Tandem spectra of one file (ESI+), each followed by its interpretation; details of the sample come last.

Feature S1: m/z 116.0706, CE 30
116.0705 1.000 (C5H10NO2+ precursor)
70.0651 0.946 (C4H8N+ (loss of CH2O2))
42.0338 0.232 (C2H4N+ (loss of C3H6O2))
108.9615 0.163
74.9375 0.105
60.0443 0.097 (C2H6NO+ (loss of C3H4O))
98.0600 0.062 (C5H8NO+ (loss of H2O))
74.0236 0.046 (C2H4NO2+ (loss of C3H6))
88.0758 0.042 (C4H10NO+ (loss of CO))
99.0443 0.030
71.0490 0.027
74.0600 0.019
Annotation: C5H10NO2+; most likely C5H9NO2 as [M+H]+. No structure assigned. Likely class: Carboxylic acids and derivatives. Retention 276 s.
Possible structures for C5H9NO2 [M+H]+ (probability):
Allylglycine, C=CCC(N)C(=O)O, p=0.30
2-(prop-1-enylamino)acetic acid, CC=CNCC(=O)O, p=0.07
2-imino-3-methylbutanoic acid, CC(C)C(=N)C(=O)O, p=0.04
4-methylazetidine-2-carboxylic acid, CC1CC(C(=O)O)N1, p=0.03
Proline, O=C(O)C1CCCN1, p=0.03
other, p=0.53

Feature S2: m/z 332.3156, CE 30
332.3160 1.000 (C19H42NO3+ precursor)
270.2792 0.129 (C17H36NO+ (loss of C2H6O2))
88.0757 0.085 (C4H10NO+)
150.1124 0.065 (C6H16NO3+)
314.3052 0.034 (C19H40NO2+ (loss of H2O))
106.0861 0.021 (C4H12NO2+)
71.0854 0.016 (C5H11+)
57.0699 0.016 (C4H9+)
118.0860 0.012 (C5H12NO2+)
85.1010 0.010 (C6H13+)
70.0648 0.008 (C4H8N+)
224.1274 0.006
Annotation: C19H42NO3+; most likely C19H41NO3 as [M+H]+. No structure assigned. Likely class: Organonitrogen compounds. Retention 282 s.
Possible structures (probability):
CCCCCCCCCCCCCN(CCO)CCOCCO as [M+H]+ (in silico), p=0.19
tris(2-hydroxyethyl)-tridecylazanium, CCCCCCCCCCCCC[N+](CCO)(CCO)CCO as [M]+, p=0.08
other, p=0.73

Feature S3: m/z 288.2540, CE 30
106.0862 1.000 (C4H12NO2+)
88.0756 0.228 (C4H10NO+)
57.0699 0.173 (C4H9+)
71.0855 0.155 (C5H11+)
85.1012 0.103 (C6H13+)
70.0652 0.047 (C4H8N+)
270.2785 0.031
Annotation: C16H33NO3, seen as [M+H]+. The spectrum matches Lauryl diethanolamide, C(CCCCCCCC)CCC(=O)N(CCO)CCO (MSI level 2). Chain isomers are possible. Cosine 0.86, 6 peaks. Retention 282 s.

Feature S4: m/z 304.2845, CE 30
304.2847 1.000 (C17H38NO3+ precursor)
122.0811 0.525 (C4H12NO3+)
71.0856 0.220 (C5H11+)
57.0699 0.182 (C4H9+)
74.0600 0.177 (C3H8NO+)
85.1013 0.131 (C6H13+)
58.0651 0.111 (C3H8N+)
256.2629 0.106 (C16H34NO+ (loss of CH4O2))
56.0495 0.058 (C3H6N+)
86.0600 0.040 (C4H8NO+)
118.0860 0.035 (C5H12NO2+)
88.0758 0.034 (C4H10NO+)
135.9275 0.018
245.1328 0.015
Annotation: The ion is C17H38NO3+. Retention 283 s.

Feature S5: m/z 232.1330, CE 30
232.1331 1.000 (C14H18NO2+ precursor)
204.1018 0.512 (C12H14NO2+ (loss of C2H4))
217.1096 0.022
203.0950 0.013
Annotation: The ion is C14H18NO2+. Retention 281 s.

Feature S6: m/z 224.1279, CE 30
224.1279 1.000 (C12H18NO3+ precursor)
165.0545 0.476 (C9H9O3+ (loss of C3H9N))
121.0647 0.141 (C8H9O+)
93.0698 0.139 (C7H9+)
200.9722 0.107
58.0651 0.103 (C3H8N+)
156.9826 0.095
182.9615 0.070
137.9640 0.062
155.9746 0.060
60.0807 0.057 (C3H10N+)
178.9906 0.057
159.9458 0.043
79.0542 0.041 (C6H7+)
Annotation: The ion is C12H18NO3+. Retention 277 s.

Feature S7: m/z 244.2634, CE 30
244.2632 1.000 (C15H34NO+ precursor)
62.0600 0.260 (C2H8NO+)
57.0699 0.134 (C4H9+)
71.0855 0.132 (C5H11+)
85.1011 0.085 (C6H13+)
198.2214 0.019 (C13H28N+ (loss of C2H6O))
120.0807 0.010
70.0651 0.008
226.1797 0.005
Annotation: The ion is C15H34NO+. Retention 281 s.

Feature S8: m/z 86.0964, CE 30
86.0964 1.000 (C5H12N+ precursor)
44.0495 0.119 (C2H6N+ (loss of C3H6))
69.0699 0.112 (C5H9+ (loss of NH3))
58.0651 0.032 (C3H8N+ (loss of C2H4))
46.0288 0.031
69.0334 0.024
42.0338 0.023 (C2H4N+ (loss of C3H8))
Annotation: The ion is C5H12N+. Retention 281 s.

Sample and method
Species: Lacticaseibacillus casei
Acquired on: Thermo Orbitrap Exploris 120
Method: positive ion mode, reversed phase
Material: bacterial cells
Medium: MRS
Dose: 1.5 mM
Genotype: evolved strain
Treatment: hydrogen peroxide oxidative stress
Time: 2 hours
Title: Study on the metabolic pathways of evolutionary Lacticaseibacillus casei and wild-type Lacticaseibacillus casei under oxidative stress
